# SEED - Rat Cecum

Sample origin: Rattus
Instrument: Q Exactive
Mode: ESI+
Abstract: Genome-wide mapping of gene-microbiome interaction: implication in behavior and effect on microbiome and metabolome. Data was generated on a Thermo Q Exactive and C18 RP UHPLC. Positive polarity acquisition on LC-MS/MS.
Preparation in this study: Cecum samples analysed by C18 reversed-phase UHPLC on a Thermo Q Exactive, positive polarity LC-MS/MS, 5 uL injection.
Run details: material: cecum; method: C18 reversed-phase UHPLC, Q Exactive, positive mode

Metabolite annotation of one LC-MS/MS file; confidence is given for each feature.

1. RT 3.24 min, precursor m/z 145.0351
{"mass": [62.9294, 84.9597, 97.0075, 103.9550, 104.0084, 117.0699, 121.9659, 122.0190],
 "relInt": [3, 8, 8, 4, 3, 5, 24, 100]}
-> Unassigned.

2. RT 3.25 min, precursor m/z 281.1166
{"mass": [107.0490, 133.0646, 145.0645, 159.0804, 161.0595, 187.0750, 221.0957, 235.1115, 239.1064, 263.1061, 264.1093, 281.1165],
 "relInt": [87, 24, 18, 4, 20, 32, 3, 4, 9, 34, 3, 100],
 "ion": ["C7H7O+ loss of C11H10O2", "C9H9O+ loss of C9H8O2", "C10H9O+ loss of C8H8O2", "C11H11O+ loss of C7H6O2", "C10H9O2+ loss of C8H8O", "C12H11O2+ loss of C6H6O", "", "C17H15O+ loss of CH2O2", "C16H15O2+ loss of C2H2O", "C18H15O2+ loss of H2O", "", "C18H17O3+ (precursor)"]}
-> Composition C18H17O3+; not identified further.

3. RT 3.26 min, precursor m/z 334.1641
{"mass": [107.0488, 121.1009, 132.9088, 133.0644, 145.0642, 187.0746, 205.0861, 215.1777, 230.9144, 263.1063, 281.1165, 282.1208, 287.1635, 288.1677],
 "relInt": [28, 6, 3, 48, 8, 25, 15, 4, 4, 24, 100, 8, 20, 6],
 "ion": ["C7H7O+", "C9H13+", "", "C9H9O+", "C10H9O+ loss of C8H15NO4", "C12H11O2+ loss of C6H13NO3", "C12H13O3+ loss of C6H11NO2", "", "", "C18H15O2+ loss of H9NO3", "C18H17O3+ loss of 2 H2O + NH3", "", "", ""]}
-> Likely formula C18H20O5 ([M+NH4]+, ion C18H24NO5+).
Ranked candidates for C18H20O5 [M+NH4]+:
- O=C(O)C(Cc1cccc(O)c1)C(CO)Cc1cccc(O)c1 (in silico) (0.20)
- something else (0.80)

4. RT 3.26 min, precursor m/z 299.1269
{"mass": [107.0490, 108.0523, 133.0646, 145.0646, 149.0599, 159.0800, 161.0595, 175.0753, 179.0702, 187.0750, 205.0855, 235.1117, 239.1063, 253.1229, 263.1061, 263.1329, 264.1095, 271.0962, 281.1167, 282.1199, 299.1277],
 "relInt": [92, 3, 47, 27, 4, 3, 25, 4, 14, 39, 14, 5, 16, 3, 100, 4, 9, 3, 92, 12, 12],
 "ion": ["C7H7O+ loss of C11H12O3", "", "C9H9O+ loss of C9H10O3", "C10H9O+ loss of C8H10O3", "C9H9O2+ loss of C9H10O2", "C11H11O+ loss of C7H8O3", "C10H9O2+ loss of C8H10O2", "", "C10H11O3+ loss of C8H8O", "C12H11O2+ loss of C6H8O2", "C12H13O3+ loss of C6H6O", "C17H15O+ loss of CH2O2 + H2O", "C16H15O2+ loss of C2H4O2", "C17H17O2+ loss of CH2O2", "C18H15O2+ loss of 2 H2O", "", "", "", "C18H17O3+ loss of H2O", "", "C18H19O4+ (precursor)"]}
-> C18H18O4, seen as [M+H]+. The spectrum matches Enterolactone, O=C1OCC(Cc2cccc(O)c2)C1Cc1cccc(O)c1 (MSI level 2). Belongs to Lignans, neolignans and related compounds > Furanoid lignans.

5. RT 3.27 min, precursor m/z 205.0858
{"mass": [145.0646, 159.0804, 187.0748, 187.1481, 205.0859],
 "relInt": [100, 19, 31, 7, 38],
 "ion": ["C10H9O+ loss of C2H4O2", "C11H11O+ loss of CH2O2", "C12H11O2+ loss of H2O", "", "C12H13O3+ (precursor)"]}
-> Composition C12H13O3+; not identified further.

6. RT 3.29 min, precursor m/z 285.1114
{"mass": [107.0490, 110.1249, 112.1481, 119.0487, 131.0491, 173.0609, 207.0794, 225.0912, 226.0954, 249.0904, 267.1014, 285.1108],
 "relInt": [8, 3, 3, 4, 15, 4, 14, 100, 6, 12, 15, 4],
 "ion": ["C7H7O+ loss of C10H10O3", "", "", "", "C9H7O+ loss of C8H10O3", "", "C15H11O+ loss of C2H6O3", "C15H13O2+ loss of C2H4O2", "", "C17H13O2+ loss of 2 H2O", "C17H15O3+ loss of H2O", "C17H17O4+ (precursor)"]}
-> Composition C17H17O4+; not identified further.

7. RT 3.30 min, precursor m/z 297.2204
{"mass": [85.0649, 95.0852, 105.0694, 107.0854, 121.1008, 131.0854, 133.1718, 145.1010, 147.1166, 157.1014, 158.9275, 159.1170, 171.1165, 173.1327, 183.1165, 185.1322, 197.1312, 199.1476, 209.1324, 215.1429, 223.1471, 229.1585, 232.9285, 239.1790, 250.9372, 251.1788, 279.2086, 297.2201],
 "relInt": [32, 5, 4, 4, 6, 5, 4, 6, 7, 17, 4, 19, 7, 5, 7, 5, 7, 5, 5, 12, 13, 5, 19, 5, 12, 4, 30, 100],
 "ion": ["C5H9O+", "C7H11+", "C8H9+ loss of C13H20O", "C8H11+ loss of C13H18O", "C9H13+ loss of C12H16O", "C10H11+ loss of C11H18O", "", "C11H13+ loss of C10H16O", "C11H15+ loss of C10H14O", "C12H13+ loss of C9H16O", "", "C12H15+ loss of C9H14O", "C13H15+ loss of C8H14O", "C13H17+ loss of C8H12O", "C14H15+ loss of C7H14O", "C14H17+ loss of C7H12O", "C15H17+ loss of C6H12O", "C15H19+ loss of C6H10O", "C16H17+ loss of C5H12O", "C15H19O+ loss of C6H10", "C17H19+ loss of C4H10O", "C16H21O+ loss of C5H8", "", "C18H23+ loss of C3H6O", "", "C19H23+ loss of C2H6O", "", "C21H29O+ (precursor)"]}
-> Composition C21H29O+; not identified further. Likely class: Steroids and steroid derivatives.
Ranked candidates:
- 7-Dehydropregnenolone, CC(=O)C1CCC2C3=CC=C4CC(O)CCC4(C)C3CCC12C as [M+H-H2O]+ (0.26)
- CC(=O)C1CCC2C3=CC=C4C=CCCC4(C)C3CCC12C as [M+H]+ (0.18)
- something else (0.56)

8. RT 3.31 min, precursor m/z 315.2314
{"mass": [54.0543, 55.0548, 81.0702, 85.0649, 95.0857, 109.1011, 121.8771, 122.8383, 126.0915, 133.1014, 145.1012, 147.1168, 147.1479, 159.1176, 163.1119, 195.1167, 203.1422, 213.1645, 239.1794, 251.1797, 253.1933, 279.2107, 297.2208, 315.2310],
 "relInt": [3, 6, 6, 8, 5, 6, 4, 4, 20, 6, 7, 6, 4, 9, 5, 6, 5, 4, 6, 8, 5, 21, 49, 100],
 "ion": ["", "C4H7+", "C6H9+", "C5H9O+", "C7H11+", "C8H13+", "", "", "", "C10H13+ loss of C11H18O2", "C11H13+ loss of C10H18O2", "C11H15+ loss of C10H16O2", "", "", "C11H15O+ loss of C10H16O", "", "C14H19O+ loss of C7H12O", "", "C18H23+ loss of C3H8O2", "C19H23+ loss of C2H8O2", "", "C21H27+ loss of 2 H2O", "C21H29O+ loss of H2O", "C21H31O2+ (precursor)"]}
-> Composition C21H31O2+; not identified further. Likely class: Steroids and steroid derivatives.
Ranked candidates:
- Alfaxalone, CC(=O)C1CCC2C3CCC4CC(O)CCC4(C)C3C(=O)CC12C as [M+H-H2O]+ (0.30)
- 7-Dehydropregnenolone, CC(=O)C1CCC2C3=CC=C4CC(O)CCC4(C)C3CCC12C as [M+H]+ (0.24)
- CC(=O)C1CCC2C3CC(O)C4CC(O)CCC4(C)C3=CCC12C as [M+H-H2O]+ (0.08)
- CC(=O)C1CCC2C3CC=C4CC(O)CCC4(C)C3CC(O)C12C as [M+H-H2O]+ (0.03)
- something else (0.35)

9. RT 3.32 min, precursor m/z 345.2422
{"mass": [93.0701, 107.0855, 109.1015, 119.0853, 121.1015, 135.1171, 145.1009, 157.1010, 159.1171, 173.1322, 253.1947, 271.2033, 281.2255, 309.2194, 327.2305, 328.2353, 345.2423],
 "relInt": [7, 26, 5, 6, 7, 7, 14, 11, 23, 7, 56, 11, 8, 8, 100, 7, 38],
 "ion": ["C7H9+", "C8H11+", "C8H13+", "C9H11+", "C9H13+", "C10H15+", "C11H13+", "C12H13+ loss of C10H20O3", "C12H15+ loss of C10H18O3", "C13H17+ loss of C9H16O3", "C19H25+ loss of C3H8O3", "", "C21H29+ loss of CH2O2 + H2O", "C22H29O+ loss of 2 H2O", "C22H31O2+ loss of H2O", "", "C22H33O3+ (precursor)"]}
-> Composition C22H33O3+; not identified further.

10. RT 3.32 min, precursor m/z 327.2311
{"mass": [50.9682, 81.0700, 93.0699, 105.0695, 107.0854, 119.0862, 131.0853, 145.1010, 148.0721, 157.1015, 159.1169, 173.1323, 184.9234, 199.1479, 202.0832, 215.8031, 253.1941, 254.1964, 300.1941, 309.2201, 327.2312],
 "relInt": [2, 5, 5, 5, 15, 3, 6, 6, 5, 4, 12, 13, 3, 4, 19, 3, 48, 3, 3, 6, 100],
 "ion": ["", "C6H9+", "C7H9+", "C8H9+", "C8H11+", "C9H11+", "C10H11+ loss of C12H20O2", "C11H13+ loss of C11H18O2", "", "C12H13+ loss of C10H18O2", "C12H15+ loss of C10H16O2", "C13H17+ loss of C9H14O2", "", "C15H19+ loss of C7H12O2", "", "", "C19H25+ loss of C3H6O2", "", "", "C22H29O+ loss of H2O", "C22H31O2+ (precursor)"]}
-> Composition C22H31O2+; not identified further.

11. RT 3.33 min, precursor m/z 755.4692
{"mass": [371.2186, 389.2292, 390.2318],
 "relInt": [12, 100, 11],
 "ion": ["C21H32NaO4+", "C21H34NaO5+", ""]}
-> Composition C42H68NaO10+; not identified further. Likely class: Fatty Acyls.

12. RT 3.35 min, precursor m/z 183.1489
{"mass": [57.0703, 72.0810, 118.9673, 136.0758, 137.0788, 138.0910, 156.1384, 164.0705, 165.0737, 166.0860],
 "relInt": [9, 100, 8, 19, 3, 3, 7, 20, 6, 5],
 "ion": ["C4H9+ loss of C6H10N2O", "C4H10N+ loss of C6H9NO", "", "", "", "", "C9H18NO+ loss of HCN", "", "", ""]}
-> Composition C10H19N2O+; not identified further.

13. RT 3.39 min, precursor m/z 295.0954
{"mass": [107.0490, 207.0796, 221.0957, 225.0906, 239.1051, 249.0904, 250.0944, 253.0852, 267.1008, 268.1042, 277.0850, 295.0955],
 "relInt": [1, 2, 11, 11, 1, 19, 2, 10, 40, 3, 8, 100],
 "ion": ["", "C15H11O+ loss of C3H4O3", "C16H13O+ loss of C2H2O3", "C15H13O2+ loss of C3H2O2", "", "C17H13O2+ loss of CH2O2", "", "C16H13O3+ loss of C2H2O", "C17H15O3+ loss of CO", "", "C18H13O3+ loss of H2O", "C18H15O4+ (precursor)"]}
-> Composition C18H15O4+; not identified further.

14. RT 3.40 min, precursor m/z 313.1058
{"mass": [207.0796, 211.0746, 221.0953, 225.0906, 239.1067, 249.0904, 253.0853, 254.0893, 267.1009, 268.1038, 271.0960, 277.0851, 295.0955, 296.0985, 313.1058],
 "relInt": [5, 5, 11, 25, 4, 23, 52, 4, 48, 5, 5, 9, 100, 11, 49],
 "ion": ["C15H11O+ loss of C3H6O4", "C14H11O2+ loss of C4H6O3", "C16H13O+ loss of C2H4O4", "C15H13O2+ loss of C3H4O3", "C16H15O2+ loss of C2H2O3", "C17H13O2+ loss of CH2O2 + H2O", "C16H13O3+ loss of C2H4O2", "", "C17H15O3+ loss of CH2O2", "", "C16H15O4+ loss of C2H2O", "C18H13O3+ loss of 2 H2O", "C18H15O4+ loss of H2O", "", "C18H17O5+ (precursor)"]}
-> Likely formula C18H16O5 ([M+H]+, ion C18H17O5+).

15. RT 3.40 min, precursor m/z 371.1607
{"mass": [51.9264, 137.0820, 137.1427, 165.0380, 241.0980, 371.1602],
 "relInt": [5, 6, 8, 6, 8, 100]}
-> No confident match or formula.

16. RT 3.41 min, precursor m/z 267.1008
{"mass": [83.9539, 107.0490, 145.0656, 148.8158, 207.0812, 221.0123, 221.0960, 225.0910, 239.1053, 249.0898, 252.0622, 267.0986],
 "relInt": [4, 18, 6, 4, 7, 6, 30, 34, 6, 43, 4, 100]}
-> Unassigned.

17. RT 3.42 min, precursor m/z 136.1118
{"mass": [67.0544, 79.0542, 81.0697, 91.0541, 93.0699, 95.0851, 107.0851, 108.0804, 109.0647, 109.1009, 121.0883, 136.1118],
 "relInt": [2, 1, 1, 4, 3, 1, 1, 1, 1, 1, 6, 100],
 "ion": ["C5H7+ loss of C4H7N", "C6H7+ loss of C3H7N", "C6H9+ loss of C3H5N", "C7H7+ loss of C2H7N", "C7H9+ loss of C2H5N", "C7H11+ loss of C2H3N", "C8H11+ loss of CH3N", "C7H10N+ loss of C2H4", "", "C8H13+ loss of HCN", "C8H11N+•", "C9H14N+ (precursor)"]}
-> Composition C9H14N+; not identified further.

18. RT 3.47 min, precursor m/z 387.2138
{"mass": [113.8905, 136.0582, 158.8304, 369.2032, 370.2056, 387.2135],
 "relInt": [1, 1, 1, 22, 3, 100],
 "ion": ["", "", "", "C21H30NaO4+ loss of H2O", "", "C21H32NaO5+ (precursor)"]}
-> Composition C21H32NaO5+; not identified further.
Ranked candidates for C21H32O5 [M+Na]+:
- CCC=CCC(O)C=CC1C(O)CC2OC(=CCCCCC(=O)O)CC21 (0.11)
- brassicicene F, COCC1(O)CCC2C1=CC1C(=C(C(C)C)C(=O)C1(C)O)CC(O)C2C (0.04)
- something else (0.85)

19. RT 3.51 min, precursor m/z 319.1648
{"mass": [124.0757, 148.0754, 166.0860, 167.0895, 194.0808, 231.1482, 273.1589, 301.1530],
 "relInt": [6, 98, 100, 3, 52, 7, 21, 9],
 "ion": ["C7H10NO+ loss of C10H13NO3", "C9H10NO+ loss of C8H13NO3", "C9H12NO2+ loss of C8H11NO2", "", "C10H12NO3+ loss of C7H11NO", "C14H19N2O+ loss of C3H4O3", "C16H21N2O2+ loss of CH2O2", "C17H21N2O3+ loss of H2O"]}
-> Likely formula C17H22N2O4 ([M+H]+, ion C17H23N2O4+).

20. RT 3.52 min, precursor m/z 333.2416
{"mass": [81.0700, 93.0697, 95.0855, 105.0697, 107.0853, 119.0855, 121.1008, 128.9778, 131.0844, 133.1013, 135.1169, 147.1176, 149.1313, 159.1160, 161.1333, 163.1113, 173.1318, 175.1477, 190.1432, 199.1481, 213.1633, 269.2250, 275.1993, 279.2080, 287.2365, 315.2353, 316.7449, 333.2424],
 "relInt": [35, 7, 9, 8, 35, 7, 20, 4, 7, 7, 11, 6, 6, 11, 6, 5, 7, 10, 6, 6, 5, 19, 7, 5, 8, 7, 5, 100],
 "ion": ["C6H9+", "C7H9+", "C7H11+", "C8H9+", "C8H11+", "C9H11+", "C9H13+", "", "C10H11+", "C10H13+", "C10H15+ loss of C11H18O3", "", "C11H17+ loss of C10H16O3", "C12H15+ loss of C9H18O3", "", "C11H15O+ loss of C10H18O2", "C13H17+ loss of C8H16O3", "C13H19+ loss of C8H14O3", "", "C15H19+ loss of C6H14O3", "C16H21+ loss of C5H12O3", "C20H29+ loss of CH2O2 + H2O", "C18H27O2+ loss of C3H6O", "", "C20H31O+ loss of CH2O2", "", "", "C21H33O3+ (precursor)"]}
-> Likely formula C21H32O3 ([M+H]+, ion C21H33O3+).

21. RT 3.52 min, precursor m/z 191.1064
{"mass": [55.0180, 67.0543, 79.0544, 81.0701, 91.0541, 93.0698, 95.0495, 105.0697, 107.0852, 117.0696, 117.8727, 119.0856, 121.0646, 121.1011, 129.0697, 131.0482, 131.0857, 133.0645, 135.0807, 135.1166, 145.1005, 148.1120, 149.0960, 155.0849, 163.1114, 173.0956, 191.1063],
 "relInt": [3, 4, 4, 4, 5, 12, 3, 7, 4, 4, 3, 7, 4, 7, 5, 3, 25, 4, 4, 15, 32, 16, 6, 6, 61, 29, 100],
 "ion": ["C3H3O+ loss of C9H12O", "C5H7+ loss of C7H8O2", "C6H7+ loss of C6H8O2", "C6H9+ loss of C6H6O2", "C7H7+ loss of C5H8O2", "C7H9+ loss of C5H6O2", "C6H7O+ loss of C6H8O", "C8H9+ loss of C4H6O2", "C8H11+ loss of C4H4O2", "C9H9+ loss of C3H6O2", "", "C9H11+ loss of C3H4O2", "C8H9O+ loss of C4H6O", "C9H13+ loss of C3H2O2", "C10H9+ loss of C2H6O2", "C9H7O+ loss of C3H8O", "C10H11+ loss of C2H4O2", "C9H9O+ loss of C3H6O", "C9H11O+ loss of C3H4O", "C10H15+ loss of C2O2", "C11H13+ loss of CH2O2", "", "C10H13O+ loss of C2H2O", "C12H11+ loss of 2 H2O", "C11H15O+ loss of CO", "C12H13O+ loss of H2O", "C12H15O2+ (precursor)"]}
-> Composition C12H15O2+; not identified further.

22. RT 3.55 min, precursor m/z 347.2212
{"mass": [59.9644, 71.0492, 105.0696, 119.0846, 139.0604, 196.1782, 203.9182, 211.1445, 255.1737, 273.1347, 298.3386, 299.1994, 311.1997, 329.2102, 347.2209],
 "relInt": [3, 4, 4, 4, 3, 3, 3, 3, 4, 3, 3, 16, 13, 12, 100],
 "ion": ["", "C4H7O+", "C8H9+", "C9H11+", "", "", "", "", "C18H23O+ loss of C3H8O3", "", "", "C20H27O2+ loss of CH4O2", "C21H27O2+ loss of 2 H2O", "C21H29O3+ loss of H2O", "C21H31O4+ (precursor)"]}
-> Composition C21H31O4+; not identified further.
